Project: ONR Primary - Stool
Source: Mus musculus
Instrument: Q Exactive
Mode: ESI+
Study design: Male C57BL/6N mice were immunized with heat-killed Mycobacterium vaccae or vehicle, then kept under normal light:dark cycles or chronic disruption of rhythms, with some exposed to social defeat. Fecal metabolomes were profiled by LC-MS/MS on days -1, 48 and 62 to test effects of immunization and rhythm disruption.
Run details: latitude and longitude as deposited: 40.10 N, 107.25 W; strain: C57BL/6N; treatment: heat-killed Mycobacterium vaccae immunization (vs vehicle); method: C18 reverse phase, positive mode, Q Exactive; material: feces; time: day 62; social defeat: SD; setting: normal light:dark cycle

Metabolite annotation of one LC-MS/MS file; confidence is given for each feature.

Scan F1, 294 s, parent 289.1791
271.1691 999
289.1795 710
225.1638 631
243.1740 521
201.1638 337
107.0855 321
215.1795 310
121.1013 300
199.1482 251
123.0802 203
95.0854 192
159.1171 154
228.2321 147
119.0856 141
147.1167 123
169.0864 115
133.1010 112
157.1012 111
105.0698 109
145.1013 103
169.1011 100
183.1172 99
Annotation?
The ion is C18H25O3+. (p = 0.98).
Peaks: m/z 95.0854 C7H11+; m/z 105.0698 C8H9+; m/z 107.0855 C8H11+; m/z 119.0856 C9H11+; m/z 121.1013 C9H13+; m/z 123.0802 C8H11O+; m/z 133.1010 C10H13+; m/z 145.1013 C11H13+; m/z 147.1167 C11H15+; m/z 157.1012 C12H13+; m/z 159.1171 C12H15+; m/z 169.0864 C9H13O3+; m/z 169.1011 C13H13+; m/z 183.1172 C14H15+; m/z 199.1482 C15H19+; m/z 201.1638 C15H21+; m/z 215.1795 C16H23+; m/z 225.1638 C17H21+; m/z 243.1740 C17H23O+; m/z 271.1691 C18H23O2+; m/z 289.1795 C18H25O3+ (precursor)

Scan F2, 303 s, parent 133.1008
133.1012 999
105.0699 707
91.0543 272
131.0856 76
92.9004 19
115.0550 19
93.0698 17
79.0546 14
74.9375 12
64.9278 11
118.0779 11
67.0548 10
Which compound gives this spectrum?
The ion is C10H13+. (p = 1.00).
Peaks: m/z 91.0543 C7H7+; m/z 105.0699 C8H9+; m/z 133.1012 C10H13+ (precursor)

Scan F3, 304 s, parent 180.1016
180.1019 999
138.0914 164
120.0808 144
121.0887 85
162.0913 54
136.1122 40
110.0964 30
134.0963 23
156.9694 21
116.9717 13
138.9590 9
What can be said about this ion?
The ion is C10H14NO2+. (p = 0.99).
Peaks: m/z 110.0964 C7H12N+; m/z 120.0808 C8H10N+; m/z 121.0887 C8H11N+•; m/z 134.0963 C9H12N+; m/z 136.1122 C9H14N+; m/z 138.0914 C8H12NO+; m/z 162.0913 C10H12NO+; m/z 180.1019 C10H14NO2+ (precursor)

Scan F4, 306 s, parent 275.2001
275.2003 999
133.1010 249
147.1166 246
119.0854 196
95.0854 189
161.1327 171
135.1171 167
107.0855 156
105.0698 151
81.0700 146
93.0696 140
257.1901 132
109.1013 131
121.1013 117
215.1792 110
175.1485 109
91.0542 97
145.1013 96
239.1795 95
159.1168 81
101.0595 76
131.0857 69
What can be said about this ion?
The ion is C18H27O2+. Class: Fatty Acyls. (p = 1.00).
Peaks: m/z 81.0700 C6H9+; m/z 91.0542 C7H7+; m/z 93.0696 C7H9+; m/z 95.0854 C7H11+; m/z 101.0595 C5H9O2+; m/z 105.0698 C8H9+; m/z 107.0855 C8H11+; m/z 109.1013 C8H13+; m/z 119.0854 C9H11+; m/z 121.1013 C9H13+; m/z 131.0857 C10H11+; m/z 133.1010 C10H13+; m/z 135.1171 C10H15+; m/z 145.1013 C11H13+; m/z 147.1166 C11H15+; m/z 159.1168 C12H15+; m/z 161.1327 C12H17+; m/z 175.1485 C13H19+; m/z 215.1792 C16H23+; m/z 239.1795 C18H23+; m/z 257.1901 C18H25O+; m/z 275.2003 C18H27O2+ (precursor)

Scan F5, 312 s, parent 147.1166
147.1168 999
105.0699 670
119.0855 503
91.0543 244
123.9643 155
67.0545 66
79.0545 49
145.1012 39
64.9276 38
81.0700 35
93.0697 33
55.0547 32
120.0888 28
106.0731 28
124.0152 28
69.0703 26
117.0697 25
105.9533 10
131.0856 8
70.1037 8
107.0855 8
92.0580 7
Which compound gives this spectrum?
The ion is C11H15+. (p = 1.00).
Peaks: m/z 55.0547 C4H7+; m/z 67.0545 C5H7+; m/z 79.0545 C6H7+; m/z 81.0700 C6H9+; m/z 91.0543 C7H7+; m/z 93.0697 C7H9+; m/z 105.0699 C8H9+; m/z 119.0855 C9H11+; m/z 147.1168 C11H15+ (precursor)

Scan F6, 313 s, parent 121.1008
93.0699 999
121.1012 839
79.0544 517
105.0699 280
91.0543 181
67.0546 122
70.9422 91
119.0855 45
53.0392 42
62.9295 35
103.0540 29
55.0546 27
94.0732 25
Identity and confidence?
The ion is C9H13+. (p = 1.00).
Peaks: m/z 53.0392 C4H5+; m/z 67.0546 C5H7+; m/z 79.0544 C6H7+; m/z 91.0543 C7H7+; m/z 93.0699 C7H9+; m/z 105.0699 C8H9+; m/z 121.1012 C9H13+ (precursor)

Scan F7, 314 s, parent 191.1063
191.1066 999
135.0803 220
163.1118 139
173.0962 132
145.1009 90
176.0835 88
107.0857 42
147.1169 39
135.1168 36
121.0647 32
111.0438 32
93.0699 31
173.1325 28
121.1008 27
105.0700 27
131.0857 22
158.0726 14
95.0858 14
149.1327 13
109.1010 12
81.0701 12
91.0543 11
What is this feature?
The ion is C12H15O2+. (p = 1.00).
Peaks: m/z 81.0701 C6H9+; m/z 91.0543 C7H7+; m/z 93.0699 C7H9+; m/z 95.0858 C7H11+; m/z 105.0700 C8H9+; m/z 107.0857 C8H11+; m/z 109.1010 C8H13+; m/z 111.0438 C6H7O2+; m/z 121.0647 C8H9O+; m/z 121.1008 C9H13+; m/z 131.0857 C10H11+; m/z 135.0803 C9H11O+; m/z 135.1168 C10H15+; m/z 145.1009 C11H13+; m/z 147.1169 C11H15+; m/z 163.1118 C11H15O+; m/z 173.0962 C12H13O+; m/z 176.0835 C11H12O2+•; m/z 191.1066 C12H15O2+ (precursor)

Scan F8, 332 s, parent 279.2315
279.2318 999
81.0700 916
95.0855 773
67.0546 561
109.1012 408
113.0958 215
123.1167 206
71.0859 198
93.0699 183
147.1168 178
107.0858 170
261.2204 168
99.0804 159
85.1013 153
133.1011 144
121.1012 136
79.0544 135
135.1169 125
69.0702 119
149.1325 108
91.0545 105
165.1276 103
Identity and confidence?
The ion is C18H31O2+. (p = 1.00).
Peaks: m/z 67.0546 C5H7+; m/z 69.0702 C5H9+; m/z 71.0859 C5H11+; m/z 79.0544 C6H7+; m/z 81.0700 C6H9+; m/z 85.1013 C6H13+; m/z 91.0545 C7H7+; m/z 93.0699 C7H9+; m/z 95.0855 C7H11+; m/z 99.0804 C6H11O+; m/z 107.0858 C8H11+; m/z 109.1012 C8H13+; m/z 113.0958 C7H13O+; m/z 121.1012 C9H13+; m/z 123.1167 C9H15+; m/z 133.1011 C10H13+; m/z 135.1169 C10H15+; m/z 147.1168 C11H15+; m/z 149.1325 C11H17+; m/z 165.1276 C11H17O+; m/z 261.2204 C18H29O+; m/z 279.2318 C18H31O2+ (precursor)

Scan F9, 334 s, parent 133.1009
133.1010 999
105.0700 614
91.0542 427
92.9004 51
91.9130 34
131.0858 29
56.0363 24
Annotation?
The ion is C10H13+. (p = 1.00).
Peaks: m/z 91.0542 C7H7+; m/z 105.0700 C8H9+; m/z 133.1010 C10H13+ (precursor)

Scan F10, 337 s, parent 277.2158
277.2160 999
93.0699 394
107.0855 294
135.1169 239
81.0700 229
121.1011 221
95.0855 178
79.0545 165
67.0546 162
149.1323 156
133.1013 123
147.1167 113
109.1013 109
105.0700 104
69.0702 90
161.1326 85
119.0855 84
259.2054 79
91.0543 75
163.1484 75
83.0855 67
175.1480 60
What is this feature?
The ion is C18H29O2+. (p = 1.00).
Peaks: m/z 67.0546 C5H7+; m/z 69.0702 C5H9+; m/z 79.0545 C6H7+; m/z 81.0700 C6H9+; m/z 83.0855 C6H11+; m/z 91.0543 C7H7+; m/z 93.0699 C7H9+; m/z 95.0855 C7H11+; m/z 105.0700 C8H9+; m/z 107.0855 C8H11+; m/z 109.1013 C8H13+; m/z 119.0855 C9H11+; m/z 121.1011 C9H13+; m/z 133.1013 C10H13+; m/z 135.1169 C10H15+; m/z 147.1167 C11H15+; m/z 149.1323 C11H17+; m/z 161.1326 C12H17+; m/z 163.1484 C12H19+; m/z 175.1480 C13H19+; m/z 259.2054 C18H27O+; m/z 277.2160 C18H29O2+ (precursor)

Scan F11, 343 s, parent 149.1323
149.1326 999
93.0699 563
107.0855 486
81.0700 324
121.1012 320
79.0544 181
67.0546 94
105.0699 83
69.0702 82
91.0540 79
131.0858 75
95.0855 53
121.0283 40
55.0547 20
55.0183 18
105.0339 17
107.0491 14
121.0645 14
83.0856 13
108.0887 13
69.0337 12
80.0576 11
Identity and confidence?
The ion is C11H17+. (p = 1.00).
Peaks: m/z 67.0546 C5H7+; m/z 69.0702 C5H9+; m/z 79.0544 C6H7+; m/z 81.0700 C6H9+; m/z 91.0540 C7H7+; m/z 93.0699 C7H9+; m/z 95.0855 C7H11+; m/z 105.0699 C8H9+; m/z 107.0855 C8H11+; m/z 121.1012 C9H13+; m/z 149.1326 C11H17+ (precursor)

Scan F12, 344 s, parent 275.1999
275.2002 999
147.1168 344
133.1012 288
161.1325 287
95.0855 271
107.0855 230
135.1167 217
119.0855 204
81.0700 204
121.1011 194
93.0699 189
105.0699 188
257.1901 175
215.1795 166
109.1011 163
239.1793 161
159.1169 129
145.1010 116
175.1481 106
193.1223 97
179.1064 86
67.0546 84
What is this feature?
The ion is C18H27O2+. (p = 1.00).
Peaks: m/z 67.0546 C5H7+; m/z 81.0700 C6H9+; m/z 93.0699 C7H9+; m/z 95.0855 C7H11+; m/z 105.0699 C8H9+; m/z 107.0855 C8H11+; m/z 109.1011 C8H13+; m/z 119.0855 C9H11+; m/z 121.1011 C9H13+; m/z 133.1012 C10H13+; m/z 135.1167 C10H15+; m/z 145.1010 C11H13+; m/z 147.1168 C11H15+; m/z 159.1169 C12H15+; m/z 161.1325 C12H17+; m/z 175.1481 C13H19+; m/z 179.1064 C11H15O2+; m/z 193.1223 C12H17O2+; m/z 215.1795 C16H23+; m/z 239.1793 C18H23+; m/z 257.1901 C18H25O+; m/z 275.2002 C18H27O2+ (precursor)

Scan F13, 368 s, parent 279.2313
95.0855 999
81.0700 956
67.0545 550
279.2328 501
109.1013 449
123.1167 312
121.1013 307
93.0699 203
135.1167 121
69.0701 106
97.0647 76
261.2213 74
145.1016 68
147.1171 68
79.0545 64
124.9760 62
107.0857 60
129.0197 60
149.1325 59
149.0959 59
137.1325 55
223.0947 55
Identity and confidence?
The ion is C18H31O2+. (p = 1.00).
Peaks: m/z 67.0545 C5H7+; m/z 69.0701 C5H9+; m/z 79.0545 C6H7+; m/z 81.0700 C6H9+; m/z 93.0699 C7H9+; m/z 95.0855 C7H11+; m/z 97.0647 C6H9O+; m/z 107.0857 C8H11+; m/z 109.1013 C8H13+; m/z 121.1013 C9H13+; m/z 123.1167 C9H15+; m/z 135.1167 C10H15+; m/z 137.1325 C10H17+; m/z 145.1016 C11H13+; m/z 147.1171 C11H15+; m/z 149.0959 C10H13O+; m/z 149.1325 C11H17+; m/z 261.2213 C18H29O+; m/z 279.2328 C18H31O2+ (precursor)

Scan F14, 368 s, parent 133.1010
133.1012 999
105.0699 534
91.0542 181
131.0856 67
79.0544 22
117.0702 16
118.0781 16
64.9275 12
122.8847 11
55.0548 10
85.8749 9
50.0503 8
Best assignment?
The ion is C10H13+. (p = 1.00).
Peaks: m/z 79.0544 C6H7+; m/z 91.0542 C7H7+; m/z 105.0699 C8H9+; m/z 133.1012 C10H13+ (precursor)

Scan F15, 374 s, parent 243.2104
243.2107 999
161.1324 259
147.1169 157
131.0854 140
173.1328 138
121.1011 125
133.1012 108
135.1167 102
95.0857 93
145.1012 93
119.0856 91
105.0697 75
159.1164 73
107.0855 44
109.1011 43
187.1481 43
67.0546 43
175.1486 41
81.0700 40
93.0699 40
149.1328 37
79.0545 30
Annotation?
The ion is C18H27+. (p = 1.00).
Peaks: m/z 67.0546 C5H7+; m/z 79.0545 C6H7+; m/z 81.0700 C6H9+; m/z 93.0699 C7H9+; m/z 95.0857 C7H11+; m/z 105.0697 C8H9+; m/z 107.0855 C8H11+; m/z 109.1011 C8H13+; m/z 119.0856 C9H11+; m/z 121.1011 C9H13+; m/z 131.0854 C10H11+; m/z 133.1012 C10H13+; m/z 135.1167 C10H15+; m/z 145.1012 C11H13+; m/z 147.1169 C11H15+; m/z 149.1328 C11H17+; m/z 159.1164 C12H15+; m/z 161.1324 C12H17+; m/z 173.1328 C13H17+; m/z 175.1486 C13H19+; m/z 187.1481 C14H19+; m/z 243.2107 C18H27+ (precursor)

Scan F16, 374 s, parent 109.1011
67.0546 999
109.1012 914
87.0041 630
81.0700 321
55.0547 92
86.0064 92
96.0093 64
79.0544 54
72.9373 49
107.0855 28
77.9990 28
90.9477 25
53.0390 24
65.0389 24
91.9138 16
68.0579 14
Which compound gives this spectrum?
The ion is C8H13+. (p = 1.00).
Peaks: m/z 55.0547 C4H7+; m/z 67.0546 C5H7+; m/z 79.0544 C6H7+; m/z 81.0700 C6H9+; m/z 109.1012 C8H13+ (precursor)
Structure candidates for C8H14O [M+H-H2O]+, most likely first: bicyclo[4.2.0]octan-1-ol, OC12CCCCC1CC2 0.05; other 0.95

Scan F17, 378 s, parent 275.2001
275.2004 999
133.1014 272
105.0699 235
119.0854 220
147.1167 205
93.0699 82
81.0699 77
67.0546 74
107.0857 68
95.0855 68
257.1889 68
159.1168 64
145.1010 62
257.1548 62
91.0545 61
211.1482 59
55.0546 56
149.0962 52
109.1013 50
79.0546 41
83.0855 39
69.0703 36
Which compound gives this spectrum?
The ion is C18H27O2+. (p = 1.00).
Peaks: m/z 55.0546 C4H7+; m/z 67.0546 C5H7+; m/z 69.0703 C5H9+; m/z 79.0546 C6H7+; m/z 81.0699 C6H9+; m/z 83.0855 C6H11+; m/z 91.0545 C7H7+; m/z 93.0699 C7H9+; m/z 95.0855 C7H11+; m/z 105.0699 C8H9+; m/z 107.0857 C8H11+; m/z 109.1013 C8H13+; m/z 119.0854 C9H11+; m/z 133.1014 C10H13+; m/z 145.1010 C11H13+; m/z 147.1167 C11H15+; m/z 149.0962 C10H13O+; m/z 159.1168 C12H15+; m/z 211.1482 C16H19+; m/z 257.1889 C18H25O+; m/z 275.2004 C18H27O2+ (precursor)

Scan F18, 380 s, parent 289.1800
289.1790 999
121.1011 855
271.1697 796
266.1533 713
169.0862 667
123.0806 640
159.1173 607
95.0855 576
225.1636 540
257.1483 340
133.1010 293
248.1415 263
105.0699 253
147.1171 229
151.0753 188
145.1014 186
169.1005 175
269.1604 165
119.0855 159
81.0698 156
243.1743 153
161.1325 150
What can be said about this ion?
The ion is C18H25O3+. (p = 0.98).
Peaks: m/z 81.0698 C6H9+; m/z 95.0855 C7H11+; m/z 105.0699 C8H9+; m/z 119.0855 C9H11+; m/z 121.1011 C9H13+; m/z 123.0806 C8H11O+; m/z 133.1010 C10H13+; m/z 145.1014 C11H13+; m/z 147.1171 C11H15+; m/z 151.0753 C9H11O2+; m/z 159.1173 C12H15+; m/z 161.1325 C12H17+; m/z 169.0862 C9H13O3+; m/z 169.1005 C13H13+; m/z 225.1636 C17H21+; m/z 243.1743 C17H23O+; m/z 248.1415 C15H20O3+•; m/z 271.1697 C18H23O2+; m/z 289.1790 C18H25O3+ (precursor)

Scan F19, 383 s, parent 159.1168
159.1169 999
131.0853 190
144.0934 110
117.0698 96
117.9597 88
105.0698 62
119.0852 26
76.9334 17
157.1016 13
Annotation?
The ion is C12H15+. (p = 1.00).
Peaks: m/z 105.0698 C8H9+; m/z 117.0698 C9H9+; m/z 119.0852 C9H11+; m/z 131.0853 C10H11+; m/z 144.0934 C11H12+•; m/z 159.1169 C12H15+ (precursor)

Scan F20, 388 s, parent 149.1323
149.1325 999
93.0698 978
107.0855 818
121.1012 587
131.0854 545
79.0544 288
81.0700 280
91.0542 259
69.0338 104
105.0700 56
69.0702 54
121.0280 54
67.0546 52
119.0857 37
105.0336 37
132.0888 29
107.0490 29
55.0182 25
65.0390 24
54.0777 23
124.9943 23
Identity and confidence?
The ion is C11H17+. (p = 1.00).
Peaks: m/z 67.0546 C5H7+; m/z 69.0702 C5H9+; m/z 79.0544 C6H7+; m/z 81.0700 C6H9+; m/z 91.0542 C7H7+; m/z 93.0698 C7H9+; m/z 105.0700 C8H9+; m/z 107.0855 C8H11+; m/z 121.1012 C9H13+; m/z 149.1325 C11H17+ (precursor)

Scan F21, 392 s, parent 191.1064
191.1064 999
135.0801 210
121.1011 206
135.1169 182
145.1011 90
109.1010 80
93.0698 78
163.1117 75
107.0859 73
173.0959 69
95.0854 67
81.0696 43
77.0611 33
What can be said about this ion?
The ion is C12H15O2+. (p = 1.00).
Peaks: m/z 81.0696 C6H9+; m/z 93.0698 C7H9+; m/z 95.0854 C7H11+; m/z 107.0859 C8H11+; m/z 109.1010 C8H13+; m/z 121.1011 C9H13+; m/z 135.0801 C9H11O+; m/z 135.1169 C10H15+; m/z 145.1011 C11H13+; m/z 163.1117 C11H15O+; m/z 173.0959 C12H13O+; m/z 191.1064 C12H15O2+ (precursor)

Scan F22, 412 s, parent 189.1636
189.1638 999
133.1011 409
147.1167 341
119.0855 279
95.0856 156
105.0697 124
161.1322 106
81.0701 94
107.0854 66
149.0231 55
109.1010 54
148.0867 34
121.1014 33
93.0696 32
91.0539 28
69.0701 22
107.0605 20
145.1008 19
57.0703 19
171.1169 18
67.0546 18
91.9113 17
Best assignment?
The ion is C14H21+. May be an in-source fragment. (p = 1.00).
Peaks: m/z 57.0703 C4H9+; m/z 67.0546 C5H7+; m/z 69.0701 C5H9+; m/z 81.0701 C6H9+; m/z 91.0539 C7H7+; m/z 93.0696 C7H9+; m/z 95.0856 C7H11+; m/z 105.0697 C8H9+; m/z 107.0854 C8H11+; m/z 109.1010 C8H13+; m/z 119.0855 C9H11+; m/z 121.1014 C9H13+; m/z 133.1011 C10H13+; m/z 145.1008 C11H13+; m/z 147.1167 C11H15+; m/z 161.1322 C12H17+; m/z 189.1638 C14H21+ (precursor)

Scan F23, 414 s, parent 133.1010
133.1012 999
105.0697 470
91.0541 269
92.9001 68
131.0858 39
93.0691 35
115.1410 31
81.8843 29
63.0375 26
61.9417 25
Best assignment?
The ion is C10H13+. (p = 1.00).
Peaks: m/z 91.0541 C7H7+; m/z 93.0691 C7H9+; m/z 105.0697 C8H9+; m/z 133.1012 C10H13+ (precursor)

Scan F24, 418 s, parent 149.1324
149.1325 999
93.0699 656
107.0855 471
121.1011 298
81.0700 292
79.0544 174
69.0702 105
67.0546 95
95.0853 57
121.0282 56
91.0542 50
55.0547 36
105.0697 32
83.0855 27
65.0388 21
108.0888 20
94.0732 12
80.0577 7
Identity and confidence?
The ion is C11H17+. May be an in-source fragment. (p = 1.00).
Peaks: m/z 55.0547 C4H7+; m/z 67.0546 C5H7+; m/z 69.0702 C5H9+; m/z 79.0544 C6H7+; m/z 81.0700 C6H9+; m/z 83.0855 C6H11+; m/z 91.0542 C7H7+; m/z 93.0699 C7H9+; m/z 95.0853 C7H11+; m/z 105.0697 C8H9+; m/z 107.0855 C8H11+; m/z 121.1011 C9H13+; m/z 149.1325 C11H17+ (precursor)

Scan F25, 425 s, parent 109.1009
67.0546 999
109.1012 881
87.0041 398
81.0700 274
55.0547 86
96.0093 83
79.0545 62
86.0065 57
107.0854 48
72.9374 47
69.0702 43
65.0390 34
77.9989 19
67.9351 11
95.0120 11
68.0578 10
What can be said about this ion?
The ion is C8H13+. (p = 1.00).
Peaks: m/z 55.0547 C4H7+; m/z 67.0546 C5H7+; m/z 69.0702 C5H9+; m/z 79.0545 C6H7+; m/z 81.0700 C6H9+; m/z 109.1012 C8H13+ (precursor)
